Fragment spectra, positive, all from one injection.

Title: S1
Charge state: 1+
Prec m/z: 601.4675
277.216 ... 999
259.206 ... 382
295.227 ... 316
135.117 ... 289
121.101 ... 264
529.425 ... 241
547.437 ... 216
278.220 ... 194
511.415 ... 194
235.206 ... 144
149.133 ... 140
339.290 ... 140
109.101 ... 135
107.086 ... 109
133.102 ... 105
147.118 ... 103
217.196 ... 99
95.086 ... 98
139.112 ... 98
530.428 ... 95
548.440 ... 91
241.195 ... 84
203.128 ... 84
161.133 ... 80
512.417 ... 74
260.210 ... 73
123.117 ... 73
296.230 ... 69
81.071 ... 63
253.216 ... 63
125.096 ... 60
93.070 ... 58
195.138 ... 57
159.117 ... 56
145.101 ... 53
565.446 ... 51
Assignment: Likely formula C34H64O8 ([M+H]+, ion C34H65O8+). Retention time: 7.0 min.
Peak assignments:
  81.071 C6H9+
  93.070 C7H9+
  95.086 C7H11+
  107.086 C8H11+
  109.101 C8H13+
  121.101 C9H13+
  123.117 C9H15+
  125.096 C8H13O+
  133.102 C10H13+
  135.117 C10H15+
  139.112 C9H15O+
  145.101 C11H13+
  147.118 C11H15+
  149.133 C11H17+
  159.117 C12H15+
  161.133 C12H17+
  195.138 C12H19O2+
  203.128 C10H19O4+
  217.196 C16H25+
  235.206 C16H27O+
  241.195 C18H25+
  253.216 C16H29O2+
  259.206 C18H27O+
  277.216 C18H29O2+
  295.227 C18H31O3+
  339.290 C21H39O3+
  511.415 C34H55O3+ loss of H10O5
  529.425 C34H57O4+ loss of H8O4
  547.437 C34H59O5+ loss of 3 H2O
  565.446 C34H61O6+ loss of 2 H2O

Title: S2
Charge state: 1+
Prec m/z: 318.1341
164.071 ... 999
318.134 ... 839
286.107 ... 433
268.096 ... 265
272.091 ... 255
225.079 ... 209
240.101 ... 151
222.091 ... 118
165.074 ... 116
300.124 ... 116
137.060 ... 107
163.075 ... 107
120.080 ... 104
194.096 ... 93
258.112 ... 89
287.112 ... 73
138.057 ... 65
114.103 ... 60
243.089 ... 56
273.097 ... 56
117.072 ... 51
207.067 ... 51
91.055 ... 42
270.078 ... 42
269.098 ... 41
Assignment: The ion is C17H20NO5+. Retention time: 4.0 min.
Peak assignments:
  91.055 C7H7+
  120.080 C8H10N+
  137.060 C8H9O2+
  163.075 C10H11O2+
  164.071 C9H10NO2+
  194.096 C14H12N+
  225.079 C14H11NO2+•
  240.101 C15H14NO2+ loss of C2H6O3
  258.112 C15H16NO3+ loss of C2H4O2
  268.096 C16H14NO3+ loss of CH6O2
  272.091 C15H14NO4+ loss of C2H6O
  286.107 C16H16NO4+ loss of CH4O
  300.124 C17H18NO4+ loss of H2O
  318.134 C17H20NO5+ (precursor)

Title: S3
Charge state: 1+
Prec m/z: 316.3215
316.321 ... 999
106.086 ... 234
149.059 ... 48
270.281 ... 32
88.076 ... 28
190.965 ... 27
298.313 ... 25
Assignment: The ion is C19H42NO2+. Retention time: 6.5 min.

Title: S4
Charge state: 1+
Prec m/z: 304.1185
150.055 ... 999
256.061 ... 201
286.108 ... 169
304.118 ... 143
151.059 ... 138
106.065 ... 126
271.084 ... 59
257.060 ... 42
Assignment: Best ion formula, uncertain: C16H18NO5+. Retention time: 1.1 min.
Peak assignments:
  106.065 C7H8N+
  150.055 C8H8NO2+
  256.061 C14H10NO4+ loss of C2H8O
  286.108 C16H16NO4+ loss of H2O
  304.118 C16H18NO5+ (precursor)

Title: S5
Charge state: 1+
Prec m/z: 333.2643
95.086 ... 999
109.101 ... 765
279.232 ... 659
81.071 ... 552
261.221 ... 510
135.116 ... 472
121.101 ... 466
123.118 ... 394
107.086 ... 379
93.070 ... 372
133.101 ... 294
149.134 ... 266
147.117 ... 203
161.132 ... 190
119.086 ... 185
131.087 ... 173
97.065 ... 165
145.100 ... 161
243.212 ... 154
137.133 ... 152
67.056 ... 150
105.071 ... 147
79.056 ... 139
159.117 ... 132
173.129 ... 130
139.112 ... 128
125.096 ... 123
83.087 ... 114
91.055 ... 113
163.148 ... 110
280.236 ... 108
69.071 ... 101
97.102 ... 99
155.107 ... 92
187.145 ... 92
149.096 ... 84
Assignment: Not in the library, but it fragments like 8-hydroxy-8-(3-octyloxiran-2-yl)octanoic acid (CCCCCCCCC1OC1C(O)CCCCCCC(=O)O) offset by +18.0106 = +H2O. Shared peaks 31, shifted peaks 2. That gives C18H37O5+. Reads as water added: a hydrated form, or a less dehydrated ion of the same compound. The formula is firmer than the structure. Retention time: 5.1 min.
Peak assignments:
  81.071 C6H9+
  91.055 C7H7+
  93.070 C7H9+
  95.086 C7H11+
  97.065 C6H9O+
  105.071 C8H9+
  107.086 C8H11+
  109.101 C8H13+
  119.086 C9H11+
  121.101 C9H13+
  123.118 C9H15+
  125.096 C8H13O+
  131.087 C10H11+
  135.116 C10H15+
  137.133 C10H17+
  139.112 C9H15O+
  147.117 C11H15+
  149.096 C10H13O+
  149.134 C11H17+
  155.107 C9H15O2+
  159.117 C12H15+
  161.132 C12H17+
  261.221 C18H29O+ loss of H8O4
  279.232 C18H31O2+ loss of 3 H2O

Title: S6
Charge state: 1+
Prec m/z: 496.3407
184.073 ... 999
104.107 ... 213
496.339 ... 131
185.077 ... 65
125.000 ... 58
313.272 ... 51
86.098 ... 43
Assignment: Lipid: LPC 16:0 (C24H50NO7P, [M+H]+). Retention time: 7.0 min.
Peak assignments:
  104.107 C5H14NO+
  125.000 C2H6O4P+
  184.073 C5H15NO4P+
  496.339 C24H51NO7P+ (precursor)

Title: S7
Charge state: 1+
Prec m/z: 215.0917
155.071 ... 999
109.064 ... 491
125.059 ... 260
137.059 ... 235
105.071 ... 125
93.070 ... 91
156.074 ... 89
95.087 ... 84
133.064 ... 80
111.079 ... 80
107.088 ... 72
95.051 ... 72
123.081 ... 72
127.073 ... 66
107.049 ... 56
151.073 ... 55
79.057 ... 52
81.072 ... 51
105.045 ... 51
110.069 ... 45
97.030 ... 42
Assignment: Likely formula C10H14O5 ([M+H]+, ion C10H15O5+). Retention time: 1.2 min.
Peak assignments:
  93.070 C7H9+
  95.087 C7H11+
  105.071 C8H9+
  107.049 C7H7O+
  109.064 C7H9O+
  123.081 C8H11O+ loss of C2H4O4
  125.059 C7H9O2+ loss of C3H6O3
  133.064 C9H9O+ loss of CH6O4
  137.059 C8H9O2+ loss of C2H6O3
  155.071 C8H11O3+ loss of C2H4O2

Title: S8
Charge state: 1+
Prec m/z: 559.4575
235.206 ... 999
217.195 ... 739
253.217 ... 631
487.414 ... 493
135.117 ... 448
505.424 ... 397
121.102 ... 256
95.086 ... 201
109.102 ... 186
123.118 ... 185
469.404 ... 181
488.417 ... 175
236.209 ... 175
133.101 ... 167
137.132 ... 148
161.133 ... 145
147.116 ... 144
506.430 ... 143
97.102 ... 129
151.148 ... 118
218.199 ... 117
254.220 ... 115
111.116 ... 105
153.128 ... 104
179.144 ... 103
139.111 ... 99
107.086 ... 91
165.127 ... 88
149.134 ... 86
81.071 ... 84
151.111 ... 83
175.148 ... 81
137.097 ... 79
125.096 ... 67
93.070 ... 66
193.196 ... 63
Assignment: Likely formula C32H62O7 ([M+H]+, ion C32H63O7+). Retention time: 7.3 min.
Candidates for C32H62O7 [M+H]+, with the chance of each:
  O=C(O)CCCCCCCCC(O)CCCCCCOC(=O)CCCCCCCCC(O)CCCCCCO: 17%
  O=C(O)CCCCCCCCC(CCCCCCO)OC(=O)CCCCCCCCC(O)CCCCCCO: 6%
  other: 77%
Peak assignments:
  81.071 C6H9+
  93.070 C7H9+
  95.086 C7H11+
  97.102 C7H13+
  107.086 C8H11+
  109.102 C8H13+
  111.116 C8H15+
  121.102 C9H13+
  123.118 C9H15+
  125.096 C8H13O+
  133.101 C10H13+
  135.117 C10H15+
  137.097 C9H13O+
  137.132 C10H17+
  139.111 C9H15O+
  147.116 C11H15+
  149.134 C11H17+
  151.111 C10H15O+
  151.148 C11H19+
  153.128 C10H17O+
  161.133 C12H17+
  165.127 C11H17O+
  175.148 C13H19+
  179.144 C12H19O+
  193.196 C14H25+
  217.195 C16H25+
  235.206 C16H27O+
  253.217 C16H29O2+
  469.404 C32H53O2+ loss of H10O5
  487.414 C32H55O3+ loss of H8O4
  505.424 C32H57O4+ loss of 3 H2O

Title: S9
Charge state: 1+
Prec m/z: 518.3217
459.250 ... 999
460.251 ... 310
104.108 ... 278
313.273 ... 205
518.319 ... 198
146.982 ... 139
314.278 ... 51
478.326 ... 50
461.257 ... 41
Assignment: Lipid LPC 16:0 (C24H50NO7P, [M+Na]+); chains and positions are not fixed. Retention time: 7.0 min.
Peak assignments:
  104.108 C5H14NO+
  146.982 C2H5NaO4P+
  313.273 C19H37O3+
  459.250 C21H41NaO7P+ loss of C3H9N
  518.319 C24H50NNaO7P+ (precursor)

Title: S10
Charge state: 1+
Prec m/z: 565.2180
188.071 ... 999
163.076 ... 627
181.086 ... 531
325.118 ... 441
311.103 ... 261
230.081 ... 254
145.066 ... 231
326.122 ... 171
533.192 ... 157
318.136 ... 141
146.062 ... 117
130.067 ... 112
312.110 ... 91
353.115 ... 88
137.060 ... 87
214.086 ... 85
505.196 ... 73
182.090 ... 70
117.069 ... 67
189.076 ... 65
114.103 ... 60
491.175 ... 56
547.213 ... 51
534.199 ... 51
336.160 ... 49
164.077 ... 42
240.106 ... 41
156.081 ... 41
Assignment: Likely formula C30H32N2O9 ([M+H]+, ion C30H33N2O9+). Retention time: 4.8 min.
Peak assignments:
  137.060 C8H9O2+
  145.066 C10H9O+
  156.081 C11H10N+
  163.076 C10H11O2+
  181.086 C10H13O3+
  188.071 C11H10NO2+
  214.086 C13H12NO2+
  230.081 C13H12NO3+
  311.103 C17H15N2O4+
  318.136 C20H18N2O2+•
  325.118 C18H17N2O4+
  336.160 C21H22NO3+
  353.115 C19H17N2O5+
  533.192 C29H29N2O8+ loss of CH4O

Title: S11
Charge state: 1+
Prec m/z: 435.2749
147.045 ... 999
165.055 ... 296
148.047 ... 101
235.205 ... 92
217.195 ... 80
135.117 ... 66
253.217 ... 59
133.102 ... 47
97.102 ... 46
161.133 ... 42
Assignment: Likely formula C25H38O6 ([M+H]+, ion C25H39O6+). Retention time: 6.4 min.
Peak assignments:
  97.102 C7H13+
  133.102 C10H13+
  135.117 C10H15+
  147.045 C9H7O2+
  161.133 C12H17+
  165.055 C9H9O3+
  217.195 C16H25+
  235.205 C16H27O+
  253.217 C16H29O2+

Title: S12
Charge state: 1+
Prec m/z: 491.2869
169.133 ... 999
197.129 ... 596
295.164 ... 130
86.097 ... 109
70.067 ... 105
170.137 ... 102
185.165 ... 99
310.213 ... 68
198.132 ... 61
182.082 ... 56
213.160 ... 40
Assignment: Likely formula C25H38N4O6 ([M+H]+, ion C25H39N4O6+). Retention time: 3.6 min.
Candidates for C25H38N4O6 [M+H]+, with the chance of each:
  CCC(C)C(NC(=O)C(NC(=O)C1CCCN1)C(C)C)C(=O)NC(Cc1ccc(O)cc1)C(=O)O (in silico): 8%
  CC(C)CC(NC(=O)C(NC(=O)C1CCCN1)C(C)C)C(=O)NC(Cc1ccc(O)cc1)C(=O)O (in silico): 7%
  other: 85%
Peak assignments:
  86.097 C5H12N+
  169.133 C9H17N2O+
  182.082 C9H12NO3+
  185.165 C10H21N2O+
  197.129 C10H17N2O2+
  213.160 C11H21N2O2+
  310.213 C16H28N3O3+

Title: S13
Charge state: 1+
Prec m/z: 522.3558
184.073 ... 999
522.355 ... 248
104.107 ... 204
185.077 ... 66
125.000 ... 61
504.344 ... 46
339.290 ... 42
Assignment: lysophosphatidylcholine; LPC 18:1; C26H52NO7P; [M+H]+. Retention time: 7.2 min.
Peak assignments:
  104.107 C5H14NO+
  125.000 C2H6O4P+
  184.073 C5H15NO4P+
  339.290 C21H39O3+
  504.344 C26H51NO6P+ loss of H2O
  522.355 C26H53NO7P+ (precursor)

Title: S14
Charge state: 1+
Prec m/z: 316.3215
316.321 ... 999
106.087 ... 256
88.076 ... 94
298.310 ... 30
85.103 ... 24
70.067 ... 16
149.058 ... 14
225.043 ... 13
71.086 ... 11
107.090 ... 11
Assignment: The ion is C19H42NO2+. Retention time: 6.7 min.
Peak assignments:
  71.086 C5H11+
  298.310 C19H40NO+ loss of H2O
  316.321 C19H42NO2+ (precursor)

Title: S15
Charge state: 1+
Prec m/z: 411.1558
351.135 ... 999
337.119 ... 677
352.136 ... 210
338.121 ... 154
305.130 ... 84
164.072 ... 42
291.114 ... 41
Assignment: Likely formula C22H22N2O6 ([M+H]+, ion C22H23N2O6+). Retention time: 5.4 min.
Peak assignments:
  291.114 C18H15N2O2+
  305.130 C19H17N2O2+
  337.119 C19H17N2O4+ loss of C3H6O2
  351.135 C20H19N2O4+ loss of C2H4O2

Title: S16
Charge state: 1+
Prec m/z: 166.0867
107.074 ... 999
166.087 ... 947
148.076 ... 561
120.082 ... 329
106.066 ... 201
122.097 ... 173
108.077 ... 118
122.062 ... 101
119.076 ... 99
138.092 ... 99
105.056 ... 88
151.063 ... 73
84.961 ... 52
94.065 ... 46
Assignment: Likely formula C9H11NO2 ([M+H]+, ion C9H12NO2+). Retention time: 0.4 min.
Peak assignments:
  94.065 C6H8N+ loss of C3H4O2
  106.066 C7H8N+ loss of C2H4O2
  107.074 C7H9N+•
  122.097 C8H12N+ loss of CO2
  138.092 C8H12NO+ loss of CO
  148.076 C9H10NO+ loss of H2O
  166.087 C9H12NO2+ (precursor)

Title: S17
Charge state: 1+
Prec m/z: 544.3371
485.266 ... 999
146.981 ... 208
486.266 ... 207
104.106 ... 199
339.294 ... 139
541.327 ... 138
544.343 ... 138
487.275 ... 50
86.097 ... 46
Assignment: Likely formula C26H52NO7P ([M+Na]+, ion C26H52NNaO7P+). Likely class: Glycerophospholipids. Retention time: 7.2 min.
Peak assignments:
  86.097 C5H12N+
  104.106 C5H14NO+
  339.294 C24H37N+•
  485.266 C23H43NaO7P+ loss of C3H9N
  544.343 C26H52NNaO7P+ (precursor)

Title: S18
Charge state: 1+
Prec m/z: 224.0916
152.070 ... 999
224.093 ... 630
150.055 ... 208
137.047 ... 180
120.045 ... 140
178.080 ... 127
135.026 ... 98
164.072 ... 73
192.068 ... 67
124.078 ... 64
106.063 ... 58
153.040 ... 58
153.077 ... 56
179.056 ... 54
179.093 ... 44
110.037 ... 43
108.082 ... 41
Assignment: The ion is C11H14NO4+. Retention time: 0.4 min.
Peak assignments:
  108.082 C7H10N+
  120.045 C7H6NO+
  137.047 C7H7NO2+•
  150.055 C8H8NO2+ loss of C3H6O2
  152.070 C8H10NO2+ loss of C3H4O2
  164.072 C9H10NO2+ loss of C2H4O2
  224.093 C11H14NO4+ (precursor)

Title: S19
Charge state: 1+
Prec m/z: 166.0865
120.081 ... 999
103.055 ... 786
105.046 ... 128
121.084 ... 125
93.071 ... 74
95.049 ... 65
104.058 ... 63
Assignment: [M+H]+ of Phenylalanine (C9H11NO2); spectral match. NC(Cc1ccccc1)C(=O)O. Retention time: 0.5 min.
Peak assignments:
  93.071 C7H9+ (piece *Cc1ccccc1)
  95.049 C6H7O+ loss of C3H5NO
  103.055 C8H7+ loss of CH5NO2
  120.081 C8H10N+ phenylalanine immonium

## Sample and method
Source given for the study: food metagenome
MS platform: maXis
Sample: method: C18 reverse phase, positive ESI, maXis Impact HD; material: food; extract: ethanol-water
Title: GFOP - Food - Plate1-26;28
Keywords: Food, Global FoodOmics, GFOP, Beverage
Accession: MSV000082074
